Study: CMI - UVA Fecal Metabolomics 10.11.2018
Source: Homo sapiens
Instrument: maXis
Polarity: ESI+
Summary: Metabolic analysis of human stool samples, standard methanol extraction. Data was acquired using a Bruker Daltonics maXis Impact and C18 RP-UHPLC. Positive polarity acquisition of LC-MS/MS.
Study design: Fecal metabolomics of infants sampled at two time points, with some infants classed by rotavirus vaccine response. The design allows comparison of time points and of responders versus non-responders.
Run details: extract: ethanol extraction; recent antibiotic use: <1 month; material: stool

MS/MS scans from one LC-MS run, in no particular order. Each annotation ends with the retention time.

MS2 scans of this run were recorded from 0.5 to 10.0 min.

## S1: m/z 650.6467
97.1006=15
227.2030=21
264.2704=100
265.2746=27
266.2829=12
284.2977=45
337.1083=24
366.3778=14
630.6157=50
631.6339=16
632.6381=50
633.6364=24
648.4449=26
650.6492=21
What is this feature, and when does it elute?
ceramide; Cer 18:1;O2/24:0; C42H83NO3; [M+H]+. Elutes at 564 s.
Annotated peaks: 650.6492 precursor; 632.6381 C42H82NO2+ (loss of H2O); 264.2704 C18H34N+; 97.1006 C7H13+

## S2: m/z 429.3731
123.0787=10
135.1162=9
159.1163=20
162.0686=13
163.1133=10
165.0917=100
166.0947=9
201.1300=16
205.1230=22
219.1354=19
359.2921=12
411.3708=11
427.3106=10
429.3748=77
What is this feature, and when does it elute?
Composition C29H49O2+; not identified further. Elutes at 541 s.
Annotated peaks: 429.3748 precursor; 205.1230 C13H17O2+; 165.0917 C10H13O2+; 162.0686 C10H10O2+•; 159.1163 C12H15+; 135.1162 C10H15+

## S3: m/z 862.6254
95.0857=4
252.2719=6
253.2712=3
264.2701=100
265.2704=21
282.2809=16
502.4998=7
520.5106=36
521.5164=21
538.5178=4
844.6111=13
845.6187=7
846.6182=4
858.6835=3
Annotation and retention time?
Level 3: C46H87NO13 | [M+H]+ | Hex2Cer 18:1;O2/16:0 or isomer. Elutes at 506 s.
Annotated peaks: 844.6111 C46H86NO12+ (loss of H2O); 538.5178 C34H68NO3+; 520.5106 C34H66NO2+; 502.4998 C34H64NO+; 282.2809 C18H36NO+; 264.2701 C18H34N+; 95.0857 C7H11+

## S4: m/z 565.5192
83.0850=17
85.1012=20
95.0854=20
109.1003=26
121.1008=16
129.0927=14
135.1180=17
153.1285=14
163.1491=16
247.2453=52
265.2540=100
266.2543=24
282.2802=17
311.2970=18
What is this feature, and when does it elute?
Composition C36H69O4+; not identified further. Class: Fatty Acyls. Elutes at 583 s.
Annotated peaks: 311.2970 C20H39O2+; 265.2540 C18H33O+; 163.1491 C12H19+; 153.1285 C10H17O+; 135.1180 C10H15+; 121.1008 C9H13+; 109.1003 C8H13+; 95.0854 C7H11+; 85.1012 C6H13+; 83.0850 C6H11+

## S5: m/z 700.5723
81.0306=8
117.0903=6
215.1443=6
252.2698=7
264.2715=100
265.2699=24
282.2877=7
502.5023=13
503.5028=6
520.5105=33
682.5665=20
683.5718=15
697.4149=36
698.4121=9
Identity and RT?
Lipid: HexCer 18:1;O2/16:0 (C40H77NO8, [M+H]+). Elutes at 529 s.
Annotated peaks: 682.5665 C40H76NO7+ (loss of H2O); 520.5105 C34H66NO2+; 502.5023 C34H64NO+; 252.2698 C17H34N+; 215.1443 C15H19O+; 117.0903 C6H13O2+

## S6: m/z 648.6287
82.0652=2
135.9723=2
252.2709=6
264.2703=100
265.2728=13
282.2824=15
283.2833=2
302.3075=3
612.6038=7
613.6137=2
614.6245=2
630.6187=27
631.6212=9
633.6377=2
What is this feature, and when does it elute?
Lipid: Cer 18:1;O2/24:1 (C42H81NO3, [M+H]+). Elutes at 575 s.
Annotated peaks: 630.6187 C42H80NO2+ (loss of H2O); 264.2703 C18H34N+; 252.2709 C17H34N+

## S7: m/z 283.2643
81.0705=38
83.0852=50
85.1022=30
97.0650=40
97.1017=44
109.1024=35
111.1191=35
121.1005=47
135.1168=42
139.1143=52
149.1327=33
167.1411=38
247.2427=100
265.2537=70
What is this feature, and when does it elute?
Composition C18H35O2+; not identified further. Elutes at 441 s.
Annotated peaks: 265.2537 C18H33O+ (loss of H2O); 247.2427 C18H31+ (loss of 2 H2O); 149.1327 C11H17+; 135.1168 C10H15+; 121.1005 C9H13+; 109.1024 C8H13+; 97.1017 C7H13+; 97.0650 C6H9O+; 85.1022 C6H13+; 83.0852 C6H11+; 81.0705 C6H9+

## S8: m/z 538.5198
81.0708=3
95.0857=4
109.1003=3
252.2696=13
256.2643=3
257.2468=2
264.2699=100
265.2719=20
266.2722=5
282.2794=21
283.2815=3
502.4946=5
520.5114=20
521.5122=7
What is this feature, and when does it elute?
Level 3: Cer 18:1;O2/16:0 | C34H67NO3 | [M+H]+. Double-bond positions are not determined. Elutes at 587 s.
Annotated peaks: 520.5114 C34H66NO2+ (loss of H2O); 282.2794 C18H36NO+; 264.2699 C18H34N+; 252.2696 C17H34N+; 95.0857 C7H11+

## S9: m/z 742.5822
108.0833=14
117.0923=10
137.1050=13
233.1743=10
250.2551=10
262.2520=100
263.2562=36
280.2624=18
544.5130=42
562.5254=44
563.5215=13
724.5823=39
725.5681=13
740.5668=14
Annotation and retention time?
Likely formula C42H79NO9 ([M+H]+, ion C42H80NO9+). Class: Sphingolipids. Elutes at 532 s.
Annotated peaks: 563.5215 C40H67O+; 544.5130 C36H66NO2+; 280.2624 C18H34NO+; 262.2520 C18H32N+; 250.2551 C17H32N+; 233.1743 C12H25O4+; 117.0923 C6H13O2+

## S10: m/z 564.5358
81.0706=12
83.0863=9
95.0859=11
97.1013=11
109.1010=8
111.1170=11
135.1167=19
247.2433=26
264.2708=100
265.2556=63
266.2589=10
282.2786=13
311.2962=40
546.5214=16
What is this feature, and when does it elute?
[M+H]+ of Cer 18:1;O2/18:1, C36H69NO3 (rule-based lipid annotation). Double-bond positions are not determined. Elutes at 592 s.
Annotated peaks: 311.2962 C20H39O2+; 282.2786 C18H36NO+; 264.2708 C18H34N+; 247.2433 C18H31+; 135.1167 C10H15+; 111.1170 C8H15+; 109.1010 C8H13+; 97.1013 C7H13+; 95.0859 C7H11+; 83.0863 C6H11+; 81.0706 C6H9+
